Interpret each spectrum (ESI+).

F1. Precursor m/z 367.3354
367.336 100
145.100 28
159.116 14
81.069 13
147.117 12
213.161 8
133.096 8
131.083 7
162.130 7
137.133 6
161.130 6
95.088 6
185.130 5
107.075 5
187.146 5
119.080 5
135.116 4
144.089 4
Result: The ion is C27H43+. Class: Steroids and steroid derivatives. Estimated probability 0.96. RT = 476 s.
Peak assignments: 367.336 C27H43+ precursor; 213.161 C16H21+; 187.146 C14H19+; 185.130 C14H17+; 161.130 C12H17+; 159.116 C12H15+; 147.117 C11H15+; 145.100 C11H13+; 137.133 C10H17+; 135.116 C10H15+; 81.069 C6H9+

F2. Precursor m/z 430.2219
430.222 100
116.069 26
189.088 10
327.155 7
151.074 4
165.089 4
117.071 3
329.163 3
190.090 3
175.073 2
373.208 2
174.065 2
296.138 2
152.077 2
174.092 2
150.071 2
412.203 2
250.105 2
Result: The ion is C24H32NO6+. Estimated probability 0.93. RT = 186 s.
Peak assignments: 430.222 C24H32NO6+ precursor; 327.155 C20H23O4+; 250.105 C13H16NO4+; 189.088 C12H13O2+; 175.073 C11H11O2+; 165.089 C10H13O2+; 151.074 C9H11O2+; 116.069 C5H10NO2+

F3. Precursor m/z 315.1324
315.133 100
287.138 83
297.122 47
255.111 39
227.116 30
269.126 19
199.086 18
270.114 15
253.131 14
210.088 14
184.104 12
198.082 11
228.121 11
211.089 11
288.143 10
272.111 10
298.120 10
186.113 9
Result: The ion is C17H19N2O4+. Estimated probability 1.00. RT = 245 s.
Peak assignments: 315.133 C17H19N2O4+ precursor; 297.122 C17H17N2O3+; 287.138 C16H19N2O3+; 269.126 C16H17N2O2+; 255.111 C15H15N2O2+; 253.131 C16H17N2O+; 227.116 C14H15N2O+; 210.088 C14H12NO+; 199.086 C12H11N2O+; 186.113 C12H14N2+•

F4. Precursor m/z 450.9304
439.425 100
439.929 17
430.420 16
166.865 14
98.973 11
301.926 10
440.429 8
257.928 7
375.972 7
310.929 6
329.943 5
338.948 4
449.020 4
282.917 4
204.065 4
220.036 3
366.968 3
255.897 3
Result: Unassigned. RT = 92 s

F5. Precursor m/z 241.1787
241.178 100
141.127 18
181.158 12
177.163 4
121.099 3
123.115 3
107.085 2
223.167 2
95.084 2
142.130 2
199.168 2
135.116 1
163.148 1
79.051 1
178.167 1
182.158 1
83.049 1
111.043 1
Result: The ion is C14H25O3+. Estimated probability 0.99. RT = 297 s.
Peak assignments: 241.178 C14H25O3+ precursor; 223.167 C14H23O2+; 199.168 C12H23O2+; 181.158 C12H21O+; 177.163 C13H21+; 163.148 C12H19+; 141.127 C9H17O+; 135.116 C10H15+; 123.115 C9H15+; 121.099 C9H13+; 111.043 C6H7O2+; 107.085 C8H11+; 95.084 C7H11+; 83.049 C5H7O+

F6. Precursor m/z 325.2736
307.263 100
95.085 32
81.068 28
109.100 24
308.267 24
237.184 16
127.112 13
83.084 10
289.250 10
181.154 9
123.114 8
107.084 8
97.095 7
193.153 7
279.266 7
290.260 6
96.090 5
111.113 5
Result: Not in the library, but it fragments like FA 18:2;O offset by +28.0313 = +C2H4. 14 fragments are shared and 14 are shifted. Ion C20H37O3+, neutral C20H36O3. The scaffold is a hypothesis. RT = 426 s.
Peak assignments: 307.263 C20H35O2+; 289.250 C20H33O+; 279.266 C19H35O+; 237.184 C15H25O2+; 109.100 C8H13+; 107.084 C8H11+; 95.085 C7H11+; 83.084 C6H11+; 81.068 C6H9+

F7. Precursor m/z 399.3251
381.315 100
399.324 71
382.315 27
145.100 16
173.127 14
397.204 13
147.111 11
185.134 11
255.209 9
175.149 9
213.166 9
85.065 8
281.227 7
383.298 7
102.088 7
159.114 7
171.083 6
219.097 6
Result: The ion is C27H43O2+. Estimated probability 0.99. RT = 293 s.
Peak assignments: 399.324 C27H43O2+ precursor; 381.315 C27H41O+; 255.209 C19H27+; 159.114 C12H15+; 145.100 C11H13+; 85.065 C5H9O+
Chance of each structure: CCCCC#CC(C)(O)C1CCC2C3CC=C4CC(O)CCC4(C)C3CCC21C as [M+H]+: 5%; Secalciferol, C=C1CCC(O)CC1=CC=C1CCCC2(C)C1CCC2C(C)CCC(O)C(C)(C)O as [M+H-H2O]+: 4%; CC(C)C(=O)C=CC(C)C1CCC2C3CC=C4CCC(O)CC4(C)C3CCC12C as [M+H]+: 4%; not listed: 87%

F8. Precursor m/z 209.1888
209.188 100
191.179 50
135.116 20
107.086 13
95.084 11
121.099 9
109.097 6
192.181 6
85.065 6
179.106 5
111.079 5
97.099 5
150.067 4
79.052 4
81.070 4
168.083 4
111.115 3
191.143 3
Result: The ion is C14H25O+. Estimated probability 0.99. RT = 325 s.
Peak assignments: 209.188 C14H25O+ precursor; 191.179 C14H23+; 135.116 C10H15+; 121.099 C9H13+; 111.115 C8H15+; 111.079 C7H11O+; 107.086 C8H11+; 95.084 C7H11+; 85.065 C5H9O+; 81.070 C6H9+

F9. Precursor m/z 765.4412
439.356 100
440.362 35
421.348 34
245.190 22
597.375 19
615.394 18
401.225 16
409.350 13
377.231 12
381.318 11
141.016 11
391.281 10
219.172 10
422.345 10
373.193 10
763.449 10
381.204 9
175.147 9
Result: The ion is C41H65O13+. Estimated probability 0.96. RT = 311 s.
Peak assignments: 615.394 C29H59O13+; 597.375 C36H53O7+; 439.356 C30H47O2+; 421.348 C23H49O6+; 401.225 C31H29+; 391.281 C24H39O4+; 381.204 C24H29O4+; 377.231 C22H33O5+; 373.193 C29H25+; 219.172 C15H23O+; 175.147 C13H19+; 141.016 C6H5O4+
Chance of each structure for C41H64O13 [M+H]+: CC1(C)CC(=O)C2(C)CCC3(C)C(=CCC4C5(C)CCC(OC6OC(C(=O)O)C(O)C(O)C6OC6OCC(O)C(O)C6O)C(C)(CO)C5CCC43C)C2C1: 17%; not listed: 83%

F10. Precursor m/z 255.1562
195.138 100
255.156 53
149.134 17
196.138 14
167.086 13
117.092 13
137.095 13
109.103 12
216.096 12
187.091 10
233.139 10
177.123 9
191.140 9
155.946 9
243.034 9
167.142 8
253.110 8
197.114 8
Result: The ion is C12H24NaO4+. Estimated probability 0.96. RT = 274 s.
Peak assignments: 255.156 C12H24NaO4+ precursor; 197.114 C9H18NaO3+; 195.138 C12H19O2+; 191.140 C11H20NaO+; 187.091 C7H16NaO4+; 177.123 C10H18NaO+; 167.142 C11H19O+; 137.095 C9H13O+

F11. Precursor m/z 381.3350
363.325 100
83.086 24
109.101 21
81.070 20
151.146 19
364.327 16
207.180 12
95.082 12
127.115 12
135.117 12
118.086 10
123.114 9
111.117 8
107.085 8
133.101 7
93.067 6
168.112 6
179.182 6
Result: The ion is C24H45O3+. Estimated probability 0.98. RT = 474 s.
Peak assignments: 363.325 C24H43O2+; 151.146 C11H19+; 133.101 C10H13+; 111.117 C8H15+; 109.101 C8H13+; 107.085 C8H11+; 83.086 C6H11+; 81.070 C6H9+

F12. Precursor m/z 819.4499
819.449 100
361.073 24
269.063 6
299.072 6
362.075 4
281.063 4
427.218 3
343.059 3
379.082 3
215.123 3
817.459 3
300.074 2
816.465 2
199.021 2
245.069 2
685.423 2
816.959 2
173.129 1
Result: Ion C42H68NaO14+, likely [M+Na]+ of C42H68O14; structure open. Estimated probability 0.95. RT = 294 s.
Peak assignments: 819.449 C42H68NaO14+ precursor; 269.063 C12H13O7+; 215.123 C9H20NaO4+
Chance of each structure for C42H68O14 [M+Na]+: Soyasaponin III, CC1(C)CC(O)C2(C)CCC3(C)C(=CCC4C5(C)CCC(OC6OC(C(=O)O)C(O)C(O)C6OC6OC(CO)C(O)C(O)C6O)C(C)(CO)C5CCC43C)C2C1: 44%; CC1(C)CC2C3=CCC4C5(C)CCC(OC6OC(C(=O)O)C(O)C(O)C6OC6OC(CO)C(O)C(O)C6O)C(C)(CO)C5CCC4(C)C3(C)CCC2(C)CC1O: 6%; CC1(C)CCC2(CO)C(O)CC3(C)C(=CCC4C5(C)CCC(OC6OC(C(=O)O)C(O)C(O)C6OC6OC(CO)C(O)C(O)C6O)C(C)(C)C5CCC43C)C2C1: 6%; CC1(C)CCC2(C(=O)O)CCC3(C)C(CCC4C5(C)CCCC(C)(OC6OC(C(=O)O)C(O)C(O)C6OC6OC(CO)C(O)C(O)C6O)C5CCC43C)C2(C)C1: 5%; not listed: 39%

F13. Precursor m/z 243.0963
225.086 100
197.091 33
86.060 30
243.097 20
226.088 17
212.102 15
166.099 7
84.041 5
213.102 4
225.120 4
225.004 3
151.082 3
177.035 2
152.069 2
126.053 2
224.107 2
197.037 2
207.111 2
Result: Ion C10H15N2O5+, likely [M+H]+ of C10H14N2O5; structure open. Class: Carboxylic acids and derivatives. Estimated probability 0.94. RT = 31 s.
Peak assignments: 243.097 C10H15N2O5+ precursor; 225.086 C10H13N2O4+; 197.091 C9H13N2O3+; 86.060 C4H8NO+
Chance of each structure for C10H14N2O5 [M+H]+: O=C(O)CCC1NC(=O)C2CC(O)CN2C1=O (in silico): 21%; not listed: 79%

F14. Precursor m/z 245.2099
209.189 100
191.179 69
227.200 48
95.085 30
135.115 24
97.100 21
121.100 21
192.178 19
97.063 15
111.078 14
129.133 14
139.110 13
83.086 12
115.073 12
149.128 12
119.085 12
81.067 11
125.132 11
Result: Ion C14H29O3+, likely [M+H]+ of C14H28O3; structure open. Estimated probability 0.95. RT = 325 s.
Peak assignments: 227.200 C14H27O2+; 209.189 C14H25O+; 191.179 C14H23+; 125.132 C9H17+; 121.100 C9H13+; 119.085 C9H11+; 97.100 C7H13+; 95.085 C7H11+; 83.086 C6H11+
Chance of each structure for C14H28O3 [M+H]+: hydroxytetradecanoate, CCCCCCCCCCCC(O)CC(=O)O: 13%; 5-hydroxy-tetradecanoic acid, CCCCCCCCCC(O)CCCC(=O)O: 5%; 8-hydroxytetradecanoic acid, CCCCCCC(O)CCCCCCC(=O)O: 3%; 7-Hydroxytetradecanoic Acid, CCCCCCCC(O)CCCCCC(=O)O: 3%; not listed: 76%

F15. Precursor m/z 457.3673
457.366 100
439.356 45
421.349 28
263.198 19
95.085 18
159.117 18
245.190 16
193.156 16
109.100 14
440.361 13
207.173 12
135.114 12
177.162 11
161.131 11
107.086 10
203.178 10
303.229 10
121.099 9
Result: Ion C30H49O3+, likely [M+H]+ of C30H48O3; structure open. Estimated probability 0.91. RT = 351 s.
Peak assignments: 457.366 C30H49O3+ precursor; 439.356 C30H47O2+; 303.229 C20H31O2+; 263.198 C17H27O2+; 245.190 C17H25O+; 207.173 C14H23O+; 203.178 C15H23+; 177.162 C13H21+; 161.131 C12H17+; 109.100 C8H13+; 95.085 C7H11+

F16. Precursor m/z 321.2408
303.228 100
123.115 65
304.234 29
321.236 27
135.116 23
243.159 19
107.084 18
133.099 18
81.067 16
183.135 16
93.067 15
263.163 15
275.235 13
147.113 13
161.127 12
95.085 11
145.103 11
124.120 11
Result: The ion is C20H33O3+. Estimated probability 1.00. RT = 307 s.
Peak assignments: 321.236 C20H33O3+ precursor; 303.228 C20H31O2+; 275.235 C19H31O+; 263.163 C16H23O3+; 135.116 C10H15+; 123.115 C9H15+; 107.084 C8H11+; 95.085 C7H11+

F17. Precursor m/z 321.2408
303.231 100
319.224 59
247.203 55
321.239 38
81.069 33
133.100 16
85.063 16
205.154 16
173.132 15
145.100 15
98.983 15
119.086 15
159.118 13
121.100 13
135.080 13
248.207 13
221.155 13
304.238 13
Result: The ion is C20H33O3+. Estimated probability 1.00. RT = 382 s.
Peak assignments: 321.239 C20H33O3+ precursor; 303.231 C20H31O2+; 247.203 C17H27O+; 173.132 C13H17+; 145.100 C11H13+; 135.080 C9H11O+; 133.100 C10H13+; 121.100 C9H13+; 85.063 C5H9O+; 81.069 C6H9+

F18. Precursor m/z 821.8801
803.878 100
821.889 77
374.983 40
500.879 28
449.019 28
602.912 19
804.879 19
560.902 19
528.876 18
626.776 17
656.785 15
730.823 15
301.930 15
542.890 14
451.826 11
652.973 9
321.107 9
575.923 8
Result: [M+H]+ of C19H26I3N3O9. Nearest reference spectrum Iohexol, CC(=O)N(CC(O)CO)c1c(I)c(C(=O)NCC(O)CO)c(I)c(C(=O)NCC(O)CO)c1I; the fit is partial, so an isomer is as likely. RT = 32 s

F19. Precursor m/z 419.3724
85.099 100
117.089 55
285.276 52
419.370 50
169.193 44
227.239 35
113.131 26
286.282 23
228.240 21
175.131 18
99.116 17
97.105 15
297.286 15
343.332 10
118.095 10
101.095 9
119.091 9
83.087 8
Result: Ion C24H51O5+, likely [M+H]+ of C24H50O5; structure open. Class: Organooxygen compounds. Estimated probability 0.96. RT = 475 s.
Peak assignments: 285.276 C18H37O2+; 175.131 C9H19O3+; 169.193 C12H25+; 117.089 C6H13O2+; 113.131 C8H17+; 101.095 C6H13O+; 99.116 C7H15+; 85.099 C6H13+
Chance of each structure for C24H50O5 [M+H]+: CCCCCCCCCCCCOCC(C)OCC(C)OCC(C)OCC(C)O: 48%; 2-[2-[2-(2-dodecoxypropoxy)propoxy]propoxy]propan-1-ol, CCCCCCCCCCCCOC(C)COC(C)COC(C)COC(C)CO: 27%; not listed: 25%

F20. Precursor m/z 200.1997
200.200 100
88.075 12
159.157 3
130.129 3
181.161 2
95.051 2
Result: Ion C12H26NO+, likely [M+H]+ of C12H25NO; structure open. Estimated probability 0.91. RT = 339 s.
Peak assignments: 200.200 C12H26NO+ precursor; 88.075 C4H10NO+
Chance of each structure for C12H25NO [M+H]+: Dodecanamide, CCCCCCCCCCCC(N)=O: 36%; 4-octylmorpholine, CCCCCCCCN1CCOCC1: 3%; not listed: 61%

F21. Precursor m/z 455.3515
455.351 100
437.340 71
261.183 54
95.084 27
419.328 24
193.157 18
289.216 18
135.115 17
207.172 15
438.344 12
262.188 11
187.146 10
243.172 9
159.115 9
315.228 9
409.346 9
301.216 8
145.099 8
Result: The ion is C30H47O3+. Estimated probability 1.00. RT = 343 s.
Peak assignments: 455.351 C30H47O3+ precursor; 437.340 C30H45O2+; 419.328 C30H43O+; 409.346 C29H45O+; 315.228 C21H31O2+; 301.216 C20H29O2+; 261.183 C17H25O2+; 243.172 C17H23O+; 207.172 C14H23O+; 193.157 C13H21O+; 187.146 C14H19+; 159.115 C12H15+; 135.115 C10H15+; 95.084 C7H11+

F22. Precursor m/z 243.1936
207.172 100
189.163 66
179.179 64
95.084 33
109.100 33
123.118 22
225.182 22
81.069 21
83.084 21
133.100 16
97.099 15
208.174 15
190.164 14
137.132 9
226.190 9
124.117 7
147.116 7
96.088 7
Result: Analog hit: 3-hydroxylauric acid | CCCCCCCCCC(O)CC(=O)O | [M+H]+ | delta +26.0157 | +C2H2. 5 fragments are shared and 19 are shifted. So [M+H]+ of C14H26O3. The scaffold is a hypothesis. RT = 337 s.
Peak assignments: 225.182 C14H25O2+; 207.172 C14H23O+; 189.163 C14H21+; 147.116 C11H15+; 137.132 C10H17+; 133.100 C10H13+; 109.100 C8H13+; 95.084 C7H11+; 83.084 C6H11+; 81.069 C6H9+

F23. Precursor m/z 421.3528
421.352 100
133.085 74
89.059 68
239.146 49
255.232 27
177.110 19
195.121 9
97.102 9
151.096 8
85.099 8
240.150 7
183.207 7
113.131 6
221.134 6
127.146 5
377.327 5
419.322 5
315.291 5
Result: Ion C23H49O6+, likely [M+H]+ of C23H48O6; structure open. Class: Organooxygen compounds. Estimated probability 0.93. RT = 419 s.
Peak assignments: 421.352 C23H49O6+ precursor; 239.146 C10H23O6+; 195.121 C8H19O5+; 151.096 C6H15O4+; 127.146 C9H19+; 113.131 C8H17+; 97.102 C7H13+
Chance of each structure for C23H48O6 [M+H]+: 2-[2-[2-[2-(2-tridecoxyethoxy)ethoxy]ethoxy]ethoxy]ethanol, CCCCCCCCCCCCCOCCOCCOCCOCCOCCO: 46%; CC(C)CC(C)CC(C)CC(C)COCCOCCOCCOCCOCCO: 4%; CC(C)CC(C)CCCC(C)CCOCCOCCOCCOCCOCCO: 3%; not listed: 47%

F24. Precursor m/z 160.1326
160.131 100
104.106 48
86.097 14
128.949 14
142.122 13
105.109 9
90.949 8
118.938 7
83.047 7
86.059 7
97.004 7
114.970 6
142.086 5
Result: The ion is C8H18NO2+. Estimated probability 0.99. RT = 122 s.
Peak assignments: 160.131 C8H18NO2+ precursor; 142.122 C8H16NO+; 104.106 C5H14NO+; 86.097 C5H12N+; 86.059 C4H8NO+

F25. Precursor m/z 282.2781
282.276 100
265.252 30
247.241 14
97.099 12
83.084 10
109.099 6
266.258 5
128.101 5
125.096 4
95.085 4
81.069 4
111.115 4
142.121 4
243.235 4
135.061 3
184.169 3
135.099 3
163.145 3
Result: The ion is C18H36NO+. Estimated probability 0.99. RT = 434 s.
Peak assignments: 282.276 C18H36NO+ precursor; 265.252 C18H33O+; 247.241 C18H31+; 184.169 C11H22NO+; 142.121 C8H16NO+; 125.096 C8H13O+; 97.099 C7H13+; 95.085 C7H11+; 81.069 C6H9+

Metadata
Species: Homo sapiens
Mass spectrometer: maXis
Study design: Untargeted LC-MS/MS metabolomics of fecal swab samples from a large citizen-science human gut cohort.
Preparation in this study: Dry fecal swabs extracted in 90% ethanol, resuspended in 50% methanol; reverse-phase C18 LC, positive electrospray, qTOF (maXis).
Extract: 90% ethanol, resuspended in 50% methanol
Material: feces
Clinical group: unhealthy (not otherwise specified)
Title: AmericanGut3K dataset
Keywords: Fecal
Accession: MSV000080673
